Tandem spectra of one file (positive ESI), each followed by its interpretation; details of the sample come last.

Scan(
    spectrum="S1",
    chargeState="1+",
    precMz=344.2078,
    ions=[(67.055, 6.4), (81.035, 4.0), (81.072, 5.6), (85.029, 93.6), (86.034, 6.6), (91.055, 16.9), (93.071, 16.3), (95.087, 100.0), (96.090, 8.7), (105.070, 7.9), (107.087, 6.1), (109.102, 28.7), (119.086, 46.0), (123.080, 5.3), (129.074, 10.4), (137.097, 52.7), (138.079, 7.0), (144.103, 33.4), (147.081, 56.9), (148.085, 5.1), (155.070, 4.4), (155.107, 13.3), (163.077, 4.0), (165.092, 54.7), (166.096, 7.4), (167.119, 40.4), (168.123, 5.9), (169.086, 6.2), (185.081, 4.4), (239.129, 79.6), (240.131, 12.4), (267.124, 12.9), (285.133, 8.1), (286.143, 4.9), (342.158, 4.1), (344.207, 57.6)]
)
Fragments are those of a acylcarnitine. Mass fits CAR 10:2;O2, C17H29NO6, as [M+H]+. Eluted at 3.3 min.
Peaks: 344.207 precursor; 285.133 C14H21O6+; 267.124 C14H19O5+; 239.129 C13H19O4+; 185.081 C9H13O4+; 165.092 C10H13O2+; 155.107 C9H15O2+; 147.081 C10H11O+; 144.103 C7H14NO2+; 137.097 C9H13O+; 123.080 C8H11O+; 119.086 C9H11+; 109.102 C8H13+; 107.087 C8H11+; 105.070 C8H9+; 95.087 C7H11+; 93.071 C7H9+; 91.055 C7H7+; 85.029 C4H5O2+; 81.072 C6H9+; 81.035 C5H5O+; 67.055 C5H7+

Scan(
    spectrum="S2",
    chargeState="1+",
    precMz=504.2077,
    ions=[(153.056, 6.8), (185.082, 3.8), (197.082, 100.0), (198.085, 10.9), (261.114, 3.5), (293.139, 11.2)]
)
C22H34NO12+; most likely C22H30O12 as [M+NH4]+. No structure assigned. (p = 0.99). Eluted at 3.6 min.
Peaks: 293.139 C16H21O5+; 197.082 C10H13O4+; 153.056 C8H9O3+

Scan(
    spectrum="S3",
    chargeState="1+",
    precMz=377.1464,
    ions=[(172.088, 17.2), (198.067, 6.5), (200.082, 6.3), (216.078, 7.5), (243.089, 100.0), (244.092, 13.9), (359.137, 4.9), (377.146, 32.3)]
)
[M+H]+, C17H20N4O6, Cc1cc2nc3c(=O)[nH]c(=O)nc-3n(CC(O)C(O)C(O)CO)c2cc1C, Riboflavin [level 2]. Class: Pteridines and derivatives. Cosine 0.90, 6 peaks. Eluted at 2.8 min.
Peaks: 377.146 precursor; 359.137 C17H19N4O5+; 198.067 C11H8N3O+; 172.088 C10H10N3+

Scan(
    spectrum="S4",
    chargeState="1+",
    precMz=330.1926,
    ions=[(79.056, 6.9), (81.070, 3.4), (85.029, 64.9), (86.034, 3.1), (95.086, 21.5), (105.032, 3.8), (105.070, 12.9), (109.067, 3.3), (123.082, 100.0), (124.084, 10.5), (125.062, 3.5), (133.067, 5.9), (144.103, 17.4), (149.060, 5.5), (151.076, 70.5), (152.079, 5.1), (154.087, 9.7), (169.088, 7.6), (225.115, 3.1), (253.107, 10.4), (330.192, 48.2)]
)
Level 3: CAR 9:2;O2 | C16H27NO6 | [M+H]+. Eluted at 2.8 min.
Peaks: 330.192 precursor; 253.107 C13H17O5+; 169.088 C9H13O3+; 154.087 C8H12NO2+; 151.076 C9H11O2+; 149.060 C9H9O2+; 144.103 C7H14NO2+; 123.082 C8H11O+; 105.070 C8H9+; 95.086 C7H11+; 85.029 C4H5O2+; 79.056 C6H7+

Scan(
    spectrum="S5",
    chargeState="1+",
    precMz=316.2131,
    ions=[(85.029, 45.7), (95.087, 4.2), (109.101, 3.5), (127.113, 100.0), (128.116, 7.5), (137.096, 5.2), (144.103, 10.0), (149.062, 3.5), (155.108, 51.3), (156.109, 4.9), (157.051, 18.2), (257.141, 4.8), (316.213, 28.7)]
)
acylcarnitine; CAR 9:1;O; C16H29NO5; [M+H]+. Eluted at 3.2 min.
Peaks: 316.213 precursor; 257.141 C13H21O5+; 157.051 C7H9O4+; 155.108 C9H15O2+; 144.103 C7H14NO2+; 137.096 C9H13O+; 127.113 C8H15O+; 95.087 C7H11+; 85.029 C4H5O2+

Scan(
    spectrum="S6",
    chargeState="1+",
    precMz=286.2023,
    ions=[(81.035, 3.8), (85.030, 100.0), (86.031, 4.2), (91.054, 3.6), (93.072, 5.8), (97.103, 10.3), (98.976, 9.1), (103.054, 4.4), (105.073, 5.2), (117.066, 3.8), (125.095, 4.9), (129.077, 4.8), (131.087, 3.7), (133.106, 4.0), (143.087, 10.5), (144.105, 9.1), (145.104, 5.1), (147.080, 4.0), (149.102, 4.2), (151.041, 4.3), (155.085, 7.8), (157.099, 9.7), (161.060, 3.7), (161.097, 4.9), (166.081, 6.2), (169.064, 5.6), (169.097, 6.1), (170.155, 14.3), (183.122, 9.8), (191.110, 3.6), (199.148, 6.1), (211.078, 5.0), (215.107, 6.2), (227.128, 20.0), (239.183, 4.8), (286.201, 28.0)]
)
The ion is C15H28NO4+. Class: Fatty Acyls. (p = 0.99). Eluted at 3.6 min.
Peaks: 286.201 precursor; 227.128 C12H19O4+; 170.155 C10H20NO+; 151.041 C8H7O3+; 143.087 C11H11+; 103.054 C8H7+; 97.103 C7H13+; 85.030 C4H5O2+

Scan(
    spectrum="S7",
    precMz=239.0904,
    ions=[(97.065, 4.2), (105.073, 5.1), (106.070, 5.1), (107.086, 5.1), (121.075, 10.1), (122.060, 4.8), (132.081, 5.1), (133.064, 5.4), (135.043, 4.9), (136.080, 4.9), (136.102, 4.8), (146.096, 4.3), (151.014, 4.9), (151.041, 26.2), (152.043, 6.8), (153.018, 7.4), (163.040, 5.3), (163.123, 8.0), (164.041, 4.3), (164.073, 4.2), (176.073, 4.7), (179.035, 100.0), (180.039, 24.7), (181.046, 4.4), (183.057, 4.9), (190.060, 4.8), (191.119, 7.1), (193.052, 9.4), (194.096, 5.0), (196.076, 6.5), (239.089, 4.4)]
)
No confident match or formula. Eluted at 3.1 min.

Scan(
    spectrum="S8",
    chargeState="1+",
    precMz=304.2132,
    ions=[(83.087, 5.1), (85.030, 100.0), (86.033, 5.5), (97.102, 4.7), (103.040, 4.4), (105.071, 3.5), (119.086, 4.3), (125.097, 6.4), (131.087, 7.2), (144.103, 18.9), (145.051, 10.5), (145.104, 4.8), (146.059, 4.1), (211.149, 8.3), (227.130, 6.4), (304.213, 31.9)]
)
acylcarnitine; CAR 8:0;O; C15H29NO5; [M+H]+. Eluted at 3.3 min.
Peaks: 304.213 precursor; 227.130 C12H19O4+; 145.051 C6H9O4+; 144.103 C7H14NO2+; 131.087 C10H11+; 125.097 C8H13O+; 119.086 C9H11+; 103.040 C4H7O3+; 97.102 C7H13+; 85.030 C4H5O2+; 83.087 C6H11+

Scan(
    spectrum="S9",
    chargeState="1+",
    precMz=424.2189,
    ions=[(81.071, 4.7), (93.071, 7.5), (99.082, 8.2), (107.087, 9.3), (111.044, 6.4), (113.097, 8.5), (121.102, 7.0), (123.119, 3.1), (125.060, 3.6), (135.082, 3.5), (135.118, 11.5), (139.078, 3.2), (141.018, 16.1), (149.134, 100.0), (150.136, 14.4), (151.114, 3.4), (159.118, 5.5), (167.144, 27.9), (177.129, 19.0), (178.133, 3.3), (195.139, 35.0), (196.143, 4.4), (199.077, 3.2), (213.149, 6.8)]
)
C18H34NO10+; most likely C18H30O10 as [M+NH4]+. No structure assigned. (p = 0.97). Eluted at 3.6 min.
Peaks: 213.149 C12H21O3+; 195.139 C12H19O2+; 177.129 C12H17O+; 167.144 C11H19O+; 159.118 C12H15+; 149.134 C11H17+; 141.018 C6H5O4+; 135.118 C10H15+; 121.102 C9H13+; 113.097 C7H13O+; 111.044 C6H7O2+; 107.087 C8H11+; 99.082 C6H11O+; 93.071 C7H9+; 81.071 C6H9+

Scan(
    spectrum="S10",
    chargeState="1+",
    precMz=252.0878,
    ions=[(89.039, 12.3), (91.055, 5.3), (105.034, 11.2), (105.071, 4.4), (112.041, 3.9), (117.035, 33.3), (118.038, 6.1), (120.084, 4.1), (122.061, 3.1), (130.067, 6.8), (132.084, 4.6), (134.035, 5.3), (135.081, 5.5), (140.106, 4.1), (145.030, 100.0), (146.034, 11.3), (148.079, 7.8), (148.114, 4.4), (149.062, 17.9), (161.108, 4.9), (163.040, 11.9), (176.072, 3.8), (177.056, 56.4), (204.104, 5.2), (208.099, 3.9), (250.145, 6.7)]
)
The ion is C12H14NO5+. (p = 0.99). Eluted at 2.8 min.
Peaks: 177.056 C10H9O3+; 163.040 C9H7O3+; 145.030 C9H5O2+; 135.081 C9H11O+; 130.067 C9H8N+; 117.035 C8H5O+; 105.071 C8H9+; 105.034 C7H5O+; 91.055 C7H7+; 89.039 C7H5+

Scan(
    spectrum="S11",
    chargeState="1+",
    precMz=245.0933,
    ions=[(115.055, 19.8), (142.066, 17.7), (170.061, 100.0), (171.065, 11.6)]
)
C13H13N2O3+; most likely C13H12N2O3 as [M+H]+. No structure assigned. Class: Carboxylic acids and derivatives. (p = 1.00). Eluted at 3.4 min.
Ranked candidates for C13H12N2O3 [M+H]+: Indolyl-3-acryloylglycine, O=C(O)CNC(=O)C=Cc1c[nH]c2ccccc12 0.30; 2-[3-(1H-indol-2-yl)prop-2-enoylamino]acetic acid, O=C(O)CNC(=O)C=Cc1cc2ccccc2[nH]1 0.18; none of these 0.52
Peaks: 170.061 C11H8NO+; 142.066 C10H8N+; 115.055 C9H7+

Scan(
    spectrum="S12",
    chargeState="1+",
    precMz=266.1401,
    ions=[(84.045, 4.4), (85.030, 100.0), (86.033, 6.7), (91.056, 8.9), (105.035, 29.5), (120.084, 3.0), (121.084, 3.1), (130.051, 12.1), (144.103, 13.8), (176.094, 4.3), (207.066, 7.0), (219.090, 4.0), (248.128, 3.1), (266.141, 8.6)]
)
The ion is C14H20NO4+. Class: Benzene and substituted derivatives. (p = 1.00). Eluted at 2.4 min.
Peaks: 266.141 precursor; 207.066 C11H11O4+; 176.094 C7H14NO4+; 144.103 C7H14NO2+; 130.051 C5H8NO3+; 105.035 C7H5O+; 91.056 C7H7+; 85.030 C4H5O2+; 84.045 C4H6NO+

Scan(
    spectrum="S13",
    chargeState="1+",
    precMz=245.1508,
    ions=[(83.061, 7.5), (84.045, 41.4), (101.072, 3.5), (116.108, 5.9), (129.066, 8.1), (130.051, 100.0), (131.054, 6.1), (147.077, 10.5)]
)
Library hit: CCCCCC(=O)NC(CCC(N)=O)C(=O)O; C11H20N2O4; [M+H]+. Eluted at 2.7 min.
Peaks: 147.077 C5H11N2O3+; 130.051 C5H8NO3+; 129.066 C5H9N2O2+; 116.108 C6H14NO+; 101.072 C4H9N2O+; 84.045 C4H6NO+; 83.061 C4H7N2+

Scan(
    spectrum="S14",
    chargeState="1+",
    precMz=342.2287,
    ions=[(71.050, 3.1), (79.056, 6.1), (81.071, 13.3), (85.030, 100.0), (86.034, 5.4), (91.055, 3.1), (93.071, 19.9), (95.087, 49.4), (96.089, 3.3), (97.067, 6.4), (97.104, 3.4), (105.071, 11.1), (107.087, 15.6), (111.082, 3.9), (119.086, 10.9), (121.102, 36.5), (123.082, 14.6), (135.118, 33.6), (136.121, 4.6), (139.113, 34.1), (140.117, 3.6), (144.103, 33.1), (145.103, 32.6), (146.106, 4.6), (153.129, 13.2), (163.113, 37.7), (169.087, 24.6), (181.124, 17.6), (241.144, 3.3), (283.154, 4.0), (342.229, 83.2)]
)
acylcarnitine; CAR 11:2;O; C18H31NO5; [M+H]+. Eluted at 3.5 min.
Peaks: 342.229 precursor; 181.124 C11H17O2+; 169.087 C9H13O3+; 163.113 C11H15O+; 153.129 C10H17O+; 145.103 C11H13+; 144.103 C7H14NO2+; 139.113 C9H15O+; 135.118 C10H15+; 123.082 C8H11O+; 121.102 C9H13+; 119.086 C9H11+; 107.087 C8H11+; 105.071 C8H9+; 97.067 C6H9O+; 95.087 C7H11+; 93.071 C7H9+; 85.030 C4H5O2+; 81.071 C6H9+

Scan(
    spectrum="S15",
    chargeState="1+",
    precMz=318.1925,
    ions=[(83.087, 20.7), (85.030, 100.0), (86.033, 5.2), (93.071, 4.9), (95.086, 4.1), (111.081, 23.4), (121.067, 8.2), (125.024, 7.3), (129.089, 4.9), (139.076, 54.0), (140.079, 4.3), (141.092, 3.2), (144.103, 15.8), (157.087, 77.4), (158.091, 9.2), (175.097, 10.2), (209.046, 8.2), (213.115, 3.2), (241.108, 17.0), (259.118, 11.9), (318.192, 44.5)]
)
acylcarnitine; CAR 8:1;O2; C15H27NO6; [M+H]+. Eluted at 2.6 min.
Peaks: 318.192 precursor; 259.118 C12H19O6+; 241.108 C12H17O5+; 175.097 C8H15O4+; 157.087 C8H13O3+; 144.103 C7H14NO2+; 139.076 C8H11O2+; 125.024 C6H5O3+; 111.081 C7H11O+; 95.086 C7H11+; 93.071 C7H9+; 85.030 C4H5O2+; 83.087 C6H11+

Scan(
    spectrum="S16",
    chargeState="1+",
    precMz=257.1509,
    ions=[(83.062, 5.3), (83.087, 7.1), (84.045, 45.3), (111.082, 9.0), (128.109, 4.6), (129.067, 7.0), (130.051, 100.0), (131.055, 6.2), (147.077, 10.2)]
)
C12H21N2O4+; most likely C12H20N2O4 as [M+H]+. No structure assigned. Class: Carboxylic acids and derivatives. (p = 0.72). Eluted at 3.0 min.
Ranked candidates for C12H20N2O4 [M+H]+: N(2)-[(2E)-3-methylhex-2-enoyl]-glutamine, CCCC(C)=CC(=O)NC(CCC(N)=O)C(=O)O 0.17; 5-amino-2-(hept-2-enoylamino)-5-oxopentanoic acid, CCCCC=CC(=O)NC(CCC(N)=O)C(=O)O (in silico) 0.06; none of these 0.77
Peaks: 147.077 C5H11N2O3+; 130.051 C5H8NO3+; 129.067 C5H9N2O2+; 128.109 C7H14NO+; 111.082 C7H11O+; 84.045 C4H6NO+; 83.087 C6H11+; 83.062 C4H7N2+

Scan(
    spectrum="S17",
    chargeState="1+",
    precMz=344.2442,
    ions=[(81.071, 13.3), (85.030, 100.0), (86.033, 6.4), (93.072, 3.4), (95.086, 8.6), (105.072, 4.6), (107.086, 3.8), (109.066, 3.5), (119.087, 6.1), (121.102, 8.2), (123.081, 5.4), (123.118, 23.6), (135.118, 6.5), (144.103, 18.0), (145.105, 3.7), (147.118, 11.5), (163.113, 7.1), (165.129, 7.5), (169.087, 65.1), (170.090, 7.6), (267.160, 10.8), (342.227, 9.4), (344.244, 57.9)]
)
Fragments are those of a acylcarnitine. Mass fits CAR 11:1;O, C18H33NO5, as [M+H]+. Eluted at 3.5 min.
Peaks: 344.244 precursor; 267.160 C15H23O4+; 169.087 C9H13O3+; 165.129 C11H17O+; 163.113 C11H15O+; 147.118 C11H15+; 144.103 C7H14NO2+; 135.118 C10H15+; 123.118 C9H15+; 123.081 C8H11O+; 121.102 C9H13+; 119.087 C9H11+; 105.072 C8H9+; 95.086 C7H11+; 85.030 C4H5O2+; 81.071 C6H9+

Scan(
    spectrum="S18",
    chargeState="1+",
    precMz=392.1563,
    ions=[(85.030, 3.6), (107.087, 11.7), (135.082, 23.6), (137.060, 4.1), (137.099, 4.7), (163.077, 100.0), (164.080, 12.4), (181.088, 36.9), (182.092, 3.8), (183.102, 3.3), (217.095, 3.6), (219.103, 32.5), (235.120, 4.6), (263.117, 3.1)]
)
C16H26NO10+; most likely C16H22O10 as [M+NH4]+. No structure assigned. (p = 0.94). Eluted at 3.2 min.
Peaks: 235.120 C10H19O6+; 219.103 C13H15O3+; 181.088 C10H13O3+; 163.077 C10H11O2+; 137.060 C8H9O2+; 135.082 C9H11O+; 107.087 C8H11+

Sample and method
Organism: Homo sapiens
Instrument: maXis
Preparation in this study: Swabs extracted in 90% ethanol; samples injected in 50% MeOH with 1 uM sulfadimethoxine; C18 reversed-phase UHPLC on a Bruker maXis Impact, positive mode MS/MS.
Run details: treatment: after probiotic supplement; clinical group: pregnant; material: urine; method: C18 RP-UHPLC, positive, Bruker maXis Impact
Dataset: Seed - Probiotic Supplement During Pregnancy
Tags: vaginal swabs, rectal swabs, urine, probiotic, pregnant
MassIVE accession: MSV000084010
